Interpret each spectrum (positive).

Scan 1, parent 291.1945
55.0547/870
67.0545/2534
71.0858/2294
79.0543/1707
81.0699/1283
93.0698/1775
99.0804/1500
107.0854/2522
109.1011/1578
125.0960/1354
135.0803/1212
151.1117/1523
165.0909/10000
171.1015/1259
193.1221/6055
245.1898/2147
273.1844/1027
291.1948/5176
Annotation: Ion formula C18H27O3+; adduct and structure open. Elutes at 6.0 min.
Peak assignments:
  55.0547 C4H7+
  67.0545 C5H7+
  71.0858 C5H11+
  79.0543 C6H7+
  81.0699 C6H9+
  93.0698 C7H9+
  99.0804 C6H11O+
  107.0854 C8H11+
  109.1011 C8H13+
  125.0960 C8H13O+
  135.0803 C9H11O+
  151.1117 C10H15O+
  165.0909 C10H13O2+
  171.1015 C9H15O3+
  193.1221 C12H17O2+ (C6H10O lost)
  245.1898 C17H25O+ (CH2O2 lost)
  273.1844 C18H25O2+ (H2O lost)
  291.1948 precursor

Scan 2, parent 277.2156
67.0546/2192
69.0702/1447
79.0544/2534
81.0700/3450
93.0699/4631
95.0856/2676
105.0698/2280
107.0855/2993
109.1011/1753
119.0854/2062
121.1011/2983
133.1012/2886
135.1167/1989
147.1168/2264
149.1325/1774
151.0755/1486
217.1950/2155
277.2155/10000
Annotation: Ion formula C18H29O2+; adduct and structure open. Elutes at 6.1 min.
Peak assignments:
  67.0546 C5H7+
  69.0702 C5H9+
  79.0544 C6H7+
  81.0700 C6H9+
  93.0699 C7H9+
  95.0856 C7H11+
  105.0698 C8H9+
  107.0855 C8H11+
  109.1011 C8H13+
  119.0854 C9H11+
  121.1011 C9H13+
  133.1012 C10H13+
  135.1167 C10H15+
  147.1168 C11H15+
  149.1325 C11H17+
  151.0755 C9H11O2+
  217.1950 C16H25+ (C2H4O2 lost)
  277.2155 precursor

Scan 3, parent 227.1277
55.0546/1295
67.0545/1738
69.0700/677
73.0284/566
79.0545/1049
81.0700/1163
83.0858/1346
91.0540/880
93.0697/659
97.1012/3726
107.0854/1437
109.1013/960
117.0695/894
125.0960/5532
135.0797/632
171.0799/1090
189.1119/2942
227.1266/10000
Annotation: Ion formula C12H19O4+; adduct and structure open. Elutes at 6.2 min.
Peak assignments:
  55.0546 C4H7+
  67.0545 C5H7+
  69.0700 C5H9+
  73.0284 C3H5O2+
  79.0545 C6H7+
  81.0700 C6H9+
  83.0858 C6H11+
  91.0540 C7H7+
  93.0697 C7H9+
  97.1012 C7H13+
  107.0854 C8H11+
  109.1013 C8H13+
  117.0695 C9H9+
  125.0960 C8H13O+
  135.0797 C9H11O+ (C3H8O3 lost)
  189.1119 C9H17O4+ (C3H2 lost)
  227.1266 precursor

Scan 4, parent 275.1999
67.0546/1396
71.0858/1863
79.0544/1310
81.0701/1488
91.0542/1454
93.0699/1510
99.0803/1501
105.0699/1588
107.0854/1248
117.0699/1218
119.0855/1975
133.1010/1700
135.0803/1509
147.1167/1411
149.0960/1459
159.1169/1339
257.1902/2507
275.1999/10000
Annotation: Ion formula C18H27O2+; adduct and structure open. Likely class: Fatty Acyls. Elutes at 6.2 min.
Peak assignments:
  67.0546 C5H7+
  71.0858 C5H11+
  79.0544 C6H7+
  81.0701 C6H9+
  91.0542 C7H7+
  93.0699 C7H9+
  99.0803 C6H11O+
  105.0699 C8H9+
  107.0854 C8H11+
  117.0699 C9H9+
  119.0855 C9H11+
  133.1010 C10H13+
  135.0803 C9H11O+
  147.1167 C11H15+
  149.0960 C10H13O+
  159.1169 C12H15+
  257.1902 C18H25O+ (H2O lost)
  275.1999 precursor

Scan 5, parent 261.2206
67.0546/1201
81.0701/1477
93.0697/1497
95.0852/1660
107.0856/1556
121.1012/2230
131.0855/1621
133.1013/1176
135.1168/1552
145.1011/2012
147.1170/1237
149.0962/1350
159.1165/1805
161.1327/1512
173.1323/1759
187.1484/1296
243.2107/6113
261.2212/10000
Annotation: Ion formula C18H29O+; adduct and structure open. Likely class: Fatty Acyls. Elutes at 6.4 min.
Peak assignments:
  67.0546 C5H7+
  81.0701 C6H9+
  93.0697 C7H9+
  95.0852 C7H11+
  107.0856 C8H11+
  121.1012 C9H13+
  131.0855 C10H11+
  133.1013 C10H13+
  135.1168 C10H15+
  145.1011 C11H13+
  147.1170 C11H15+
  149.0962 C10H13O+
  159.1165 C12H15+
  161.1327 C12H17+
  173.1323 C13H17+ (C5H12O lost)
  187.1484 C14H19+ (C4H10O lost)
  243.2107 C18H27+ (H2O lost)
  261.2212 precursor

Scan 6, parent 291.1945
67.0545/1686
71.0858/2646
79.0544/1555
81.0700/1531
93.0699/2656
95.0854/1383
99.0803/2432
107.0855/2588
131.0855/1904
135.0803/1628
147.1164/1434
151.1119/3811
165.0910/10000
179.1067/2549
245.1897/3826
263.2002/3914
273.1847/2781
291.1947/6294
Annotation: Ion formula C18H27O3+; adduct and structure open. Elutes at 6.5 min.
Peak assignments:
  67.0545 C5H7+
  71.0858 C5H11+
  79.0544 C6H7+
  81.0700 C6H9+
  93.0699 C7H9+
  95.0854 C7H11+
  99.0803 C6H11O+
  107.0855 C8H11+
  131.0855 C10H11+
  135.0803 C9H11O+
  147.1164 C11H15+
  151.1119 C10H15O+
  165.0910 C10H13O2+
  179.1067 C11H15O2+
  245.1897 C17H25O+ (CH2O2 lost)
  263.2002 C17H27O2+ (CO lost)
  273.1847 C18H25O2+ (H2O lost)
  291.1947 precursor

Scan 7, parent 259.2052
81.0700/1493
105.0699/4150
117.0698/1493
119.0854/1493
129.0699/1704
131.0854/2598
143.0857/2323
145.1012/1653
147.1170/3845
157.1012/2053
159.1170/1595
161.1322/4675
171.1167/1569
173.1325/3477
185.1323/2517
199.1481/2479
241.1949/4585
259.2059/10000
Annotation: Ion formula C18H27O+; adduct and structure open. Likely class: Fatty Acyls. Elutes at 6.7 min.
Peak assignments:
  81.0700 C6H9+
  105.0699 C8H9+
  117.0698 C9H9+
  119.0854 C9H11+
  129.0699 C10H9+
  131.0854 C10H11+
  143.0857 C11H11+
  145.1012 C11H13+
  147.1170 C11H15+
  157.1012 C12H13+
  159.1170 C12H15+
  161.1322 C12H17+ (C6H10O lost)
  171.1167 C13H15+ (C5H12O lost)
  173.1325 C13H17+ (C5H10O lost)
  185.1323 C14H17+ (C4H10O lost)
  199.1481 C15H19+ (C3H8O lost)
  241.1949 C18H25+ (H2O lost)
  259.2059 precursor

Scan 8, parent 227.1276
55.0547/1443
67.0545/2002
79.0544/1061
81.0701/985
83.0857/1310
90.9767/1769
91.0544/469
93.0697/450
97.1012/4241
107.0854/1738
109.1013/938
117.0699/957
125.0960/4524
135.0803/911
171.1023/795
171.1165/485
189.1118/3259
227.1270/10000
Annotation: Ion formula C12H19O4+; adduct and structure open. Possibly formed in the source. Elutes at 6.7 min.
Peak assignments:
  55.0547 C4H7+
  67.0545 C5H7+
  79.0544 C6H7+
  81.0701 C6H9+
  83.0857 C6H11+
  91.0544 C7H7+
  93.0697 C7H9+
  97.1012 C7H13+
  107.0854 C8H11+
  109.1013 C8H13+
  117.0699 C9H9+
  125.0960 C8H13O+
  135.0803 C9H11O+ (C3H8O3 lost)
  171.1023 C9H15O3+ (C3H4O lost)
  189.1118 C9H17O4+ (C3H2 lost)
  227.1270 precursor

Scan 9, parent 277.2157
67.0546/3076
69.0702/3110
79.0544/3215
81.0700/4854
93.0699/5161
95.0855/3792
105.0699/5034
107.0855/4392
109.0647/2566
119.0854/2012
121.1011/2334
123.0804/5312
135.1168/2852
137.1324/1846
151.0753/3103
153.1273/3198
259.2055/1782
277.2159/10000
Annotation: Ion formula C18H29O2+; adduct and structure open. Likely class: Fatty Acyls. Elutes at 6.7 min.
Peak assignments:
  67.0546 C5H7+
  69.0702 C5H9+
  79.0544 C6H7+
  81.0700 C6H9+
  93.0699 C7H9+
  95.0855 C7H11+
  105.0699 C8H9+
  107.0855 C8H11+
  109.0647 C7H9O+
  119.0854 C9H11+
  121.1011 C9H13+
  123.0804 C8H11O+
  135.1168 C10H15+
  137.1324 C10H17+
  151.0753 C9H11O2+
  153.1273 C10H17O+
  259.2055 C18H27O+ (H2O lost)
  277.2159 precursor

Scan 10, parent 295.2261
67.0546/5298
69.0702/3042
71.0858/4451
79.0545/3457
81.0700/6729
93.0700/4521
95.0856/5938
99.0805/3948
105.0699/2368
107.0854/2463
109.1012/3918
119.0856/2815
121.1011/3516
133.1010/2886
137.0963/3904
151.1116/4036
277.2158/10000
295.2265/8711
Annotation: Ion formula C18H31O3+; adduct and structure open. Elutes at 6.8 min.
Peak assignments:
  67.0546 C5H7+
  69.0702 C5H9+
  71.0858 C5H11+
  79.0545 C6H7+
  81.0700 C6H9+
  93.0700 C7H9+
  95.0856 C7H11+
  99.0805 C6H11O+
  105.0699 C8H9+
  107.0854 C8H11+
  109.1012 C8H13+
  119.0856 C9H11+
  121.1011 C9H13+
  133.1010 C10H13+
  137.0963 C9H13O+
  151.1116 C10H15O+
  277.2158 C18H29O2+ (H2O lost)
  295.2265 precursor

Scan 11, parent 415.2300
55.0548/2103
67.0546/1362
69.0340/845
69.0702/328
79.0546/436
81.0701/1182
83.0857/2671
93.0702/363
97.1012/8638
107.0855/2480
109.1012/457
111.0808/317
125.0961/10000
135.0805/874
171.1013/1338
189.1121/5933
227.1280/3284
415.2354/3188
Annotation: Ion formula C21H35O8+; adduct and structure open. Elutes at 6.8 min.
Peak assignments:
  55.0548 C4H7+
  67.0546 C5H7+
  69.0340 C4H5O+
  79.0546 C6H7+
  81.0701 C6H9+
  83.0857 C6H11+
  97.1012 C7H13+
  107.0855 C8H11+
  109.1012 C8H13+
  125.0961 C8H13O+
  135.0805 C9H11O+
  171.1013 C9H15O3+
  189.1121 C9H17O4+
  227.1280 C12H19O4+
  415.2354 precursor

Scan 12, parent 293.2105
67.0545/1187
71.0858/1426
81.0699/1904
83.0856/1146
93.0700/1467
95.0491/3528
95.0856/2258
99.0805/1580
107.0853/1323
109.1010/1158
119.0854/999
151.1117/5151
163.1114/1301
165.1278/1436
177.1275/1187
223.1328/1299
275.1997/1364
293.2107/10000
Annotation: Ion formula C18H29O3+; adduct and structure open. Elutes at 7.0 min.
Peak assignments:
  67.0545 C5H7+
  71.0858 C5H11+
  81.0699 C6H9+
  83.0856 C6H11+
  93.0700 C7H9+
  95.0491 C6H7O+
  95.0856 C7H11+
  99.0805 C6H11O+
  107.0853 C8H11+
  109.1010 C8H13+
  119.0854 C9H11+
  151.1117 C10H15O+
  163.1114 C11H15O+
  165.1278 C11H17O+
  177.1275 C12H17O+
  223.1328 C13H19O3+ (C5H10 lost)
  275.1997 C18H27O2+ (H2O lost)
  293.2107 precursor

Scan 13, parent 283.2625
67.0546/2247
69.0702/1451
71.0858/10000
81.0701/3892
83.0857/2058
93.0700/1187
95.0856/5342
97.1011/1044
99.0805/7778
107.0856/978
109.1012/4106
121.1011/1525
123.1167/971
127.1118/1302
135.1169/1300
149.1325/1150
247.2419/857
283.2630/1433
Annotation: Likely formula C18H34O2 ([M+H]+, ion C18H35O2+). Elutes at 7.0 min.
Peak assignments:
  67.0546 C5H7+
  69.0702 C5H9+
  71.0858 C5H11+
  81.0701 C6H9+
  83.0857 C6H11+
  93.0700 C7H9+
  95.0856 C7H11+
  97.1011 C7H13+
  99.0805 C6H11O+
  107.0856 C8H11+
  109.1012 C8H13+
  121.1011 C9H13+
  123.1167 C9H15+
  127.1118 C8H15O+
  135.1169 C10H15+
  149.1325 C11H17+
  247.2419 C18H31+ (2 H2O lost)
  283.2630 precursor
Chance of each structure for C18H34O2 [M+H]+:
  11% 11-[(2R,3S)-3-pentyloxiran-2-yl]undec-9-en-1-ol, CCCCCC1OC1CC=CCCCCCCCCO
  7% CCCCCC(=O)CCCCC=CCCCCCCO (in silico)
  5% octadecane-2,13-dione, CCCCCC(=O)CCCCCCCCCCC(C)=O
  4% octadecane-6,13-dione, CCCCCC(=O)CCCCCCC(=O)CCCCC
  73% not listed

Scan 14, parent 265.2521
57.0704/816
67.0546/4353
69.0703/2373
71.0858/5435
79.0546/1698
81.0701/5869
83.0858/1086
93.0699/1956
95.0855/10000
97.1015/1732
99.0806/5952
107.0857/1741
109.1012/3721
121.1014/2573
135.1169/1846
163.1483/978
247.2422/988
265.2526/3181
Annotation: Ion formula C18H33O+; adduct and structure open. Likely class: Fatty Acyls. Elutes at 7.0 min.
Peak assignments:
  57.0704 C4H9+
  67.0546 C5H7+
  69.0703 C5H9+
  71.0858 C5H11+
  79.0546 C6H7+
  81.0701 C6H9+
  83.0858 C6H11+
  93.0699 C7H9+
  95.0855 C7H11+
  97.1015 C7H13+
  99.0806 C6H11O+
  107.0857 C8H11+
  109.1012 C8H13+
  121.1014 C9H13+
  135.1169 C10H15+
  163.1483 C12H19+
  247.2422 C18H31+ (H2O lost)
  265.2526 precursor

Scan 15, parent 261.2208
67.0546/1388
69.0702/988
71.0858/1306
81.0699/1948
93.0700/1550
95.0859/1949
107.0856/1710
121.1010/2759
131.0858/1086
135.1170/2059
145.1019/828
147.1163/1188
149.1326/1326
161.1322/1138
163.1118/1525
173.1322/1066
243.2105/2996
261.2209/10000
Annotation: Ion formula C18H29O+; adduct and structure open. Likely class: Fatty Acyls. Elutes at 7.2 min.
Peak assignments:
  67.0546 C5H7+
  69.0702 C5H9+
  71.0858 C5H11+
  81.0699 C6H9+
  93.0700 C7H9+
  95.0859 C7H11+
  107.0856 C8H11+
  121.1010 C9H13+
  131.0858 C10H11+
  135.1170 C10H15+
  145.1019 C11H13+
  147.1163 C11H15+
  149.1326 C11H17+
  161.1322 C12H17+
  163.1118 C11H15O+ (C7H14 lost)
  173.1322 C13H17+ (C5H12O lost)
  243.2105 C18H27+ (H2O lost)
  261.2209 precursor

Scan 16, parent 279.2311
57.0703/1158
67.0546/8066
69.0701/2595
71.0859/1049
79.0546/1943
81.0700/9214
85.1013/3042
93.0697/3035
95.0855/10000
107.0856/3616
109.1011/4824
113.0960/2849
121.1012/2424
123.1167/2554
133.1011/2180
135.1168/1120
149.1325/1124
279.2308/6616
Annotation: Ion formula C18H31O2+; adduct and structure open. Likely class: Fatty Acyls. Elutes at 7.3 min.
Peak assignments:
  57.0703 C4H9+
  67.0546 C5H7+
  69.0701 C5H9+
  71.0859 C5H11+
  79.0546 C6H7+
  81.0700 C6H9+
  85.1013 C6H13+
  93.0697 C7H9+
  95.0855 C7H11+
  107.0856 C8H11+
  109.1011 C8H13+
  113.0960 C7H13O+
  121.1012 C9H13+
  123.1167 C9H15+
  133.1011 C10H13+
  135.1168 C10H15+
  149.1325 C11H17+
  279.2308 precursor

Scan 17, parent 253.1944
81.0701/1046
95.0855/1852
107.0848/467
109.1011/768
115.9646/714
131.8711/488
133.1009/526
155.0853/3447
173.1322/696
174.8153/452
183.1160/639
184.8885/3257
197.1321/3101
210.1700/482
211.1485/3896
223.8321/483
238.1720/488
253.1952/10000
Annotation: Ion formula C19H25+; adduct and structure open. Elutes at 7.3 min.
Peak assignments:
  81.0701 C6H9+
  95.0855 C7H11+
  107.0848 C8H11+
  109.1011 C8H13+
  133.1009 C10H13+
  155.0853 C12H11+ (C7H14 lost)
  173.1322 C13H17+ (C6H8 lost)
  183.1160 C14H15+ (C5H10 lost)
  197.1321 C15H17+ (C4H8 lost)
  211.1485 C16H19+ (C3H6 lost)
  238.1720 C18H22+•
  253.1952 precursor

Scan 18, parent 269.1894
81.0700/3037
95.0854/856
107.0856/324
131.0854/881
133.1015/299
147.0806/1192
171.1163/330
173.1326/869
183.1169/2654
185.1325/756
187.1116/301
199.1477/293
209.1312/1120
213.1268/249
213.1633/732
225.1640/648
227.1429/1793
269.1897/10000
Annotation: Ion formula C19H25O+; adduct and structure open. Elutes at 7.4 min.
Peak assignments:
  81.0700 C6H9+
  95.0854 C7H11+
  107.0856 C8H11+
  131.0854 C10H11+
  133.1015 C10H13+
  147.0806 C10H11O+
  171.1163 C13H15+ (C6H10O lost)
  173.1326 C13H17+ (C6H8O lost)
  183.1169 C14H15+ (C5H10O lost)
  185.1325 C14H17+ (C5H8O lost)
  187.1116 C13H15O+ (C6H10 lost)
  199.1477 C15H19+ (C4H6O lost)
  213.1268 C15H17O+ (C4H8 lost)
  213.1633 C16H21+ (C3H4O lost)
  225.1640 C17H21+ (C2H4O lost)
  227.1429 C16H19O+ (C3H6 lost)
  269.1897 precursor

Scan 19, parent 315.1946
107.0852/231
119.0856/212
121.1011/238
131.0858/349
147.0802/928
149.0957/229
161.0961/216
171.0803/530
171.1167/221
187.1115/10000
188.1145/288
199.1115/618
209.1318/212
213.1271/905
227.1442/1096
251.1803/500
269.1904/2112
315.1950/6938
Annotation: [M+H]+, C20H26O3, CC(C)c1ccc2c(c1)C(=O)CC1C(C)(C(=O)O)CCCC21C, 1,4a-dimethyl-9-oxo-7-propan-2-yl-3,4,10,10a-tetrahydro-2H-phenanthrene-1-carboxylic acid [level 2] Regioisomers cannot be ruled out by MS2. (Lipids and lipid-like molecules > Prenol lipids). Elutes at 7.5 min.
Peak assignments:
  131.0858 C10H11+
  147.0802 C10H11O+
  171.0803 C12H11O+
  187.1115 C13H15O+
  199.1115 C14H15O+
  209.1318 C16H17+
  213.1271 C15H17O+
  251.1803 C19H23+ (CH2O2 + H2O lost)
  269.1904 C19H25O+ (CH2O2 lost)
  315.1950 precursor

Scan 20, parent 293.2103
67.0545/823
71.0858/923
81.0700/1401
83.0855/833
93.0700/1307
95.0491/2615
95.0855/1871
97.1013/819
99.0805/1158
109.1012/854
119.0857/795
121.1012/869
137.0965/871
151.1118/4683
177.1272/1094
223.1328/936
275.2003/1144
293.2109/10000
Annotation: Ion formula C18H29O3+; adduct and structure open. Elutes at 7.5 min.
Peak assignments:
  67.0545 C5H7+
  71.0858 C5H11+
  81.0700 C6H9+
  83.0855 C6H11+
  93.0700 C7H9+
  95.0491 C6H7O+
  95.0855 C7H11+
  97.1013 C7H13+
  99.0805 C6H11O+
  109.1012 C8H13+
  119.0857 C9H11+
  121.1012 C9H13+
  137.0965 C9H13O+
  151.1118 C10H15O+
  177.1272 C12H17O+
  223.1328 C13H19O3+ (C5H10 lost)
  275.2003 C18H27O2+ (H2O lost)
  293.2109 precursor

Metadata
Instrument: Q Exactive
Study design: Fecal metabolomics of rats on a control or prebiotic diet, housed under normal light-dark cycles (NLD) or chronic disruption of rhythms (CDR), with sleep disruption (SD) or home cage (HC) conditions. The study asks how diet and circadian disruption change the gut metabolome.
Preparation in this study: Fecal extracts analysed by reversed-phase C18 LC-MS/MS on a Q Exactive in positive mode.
Run details: run type: medium control
Project: ONR Primary - Rat - fecal
Tags: ONR, Stool, metabolomics, sleep, GNPS
MassIVE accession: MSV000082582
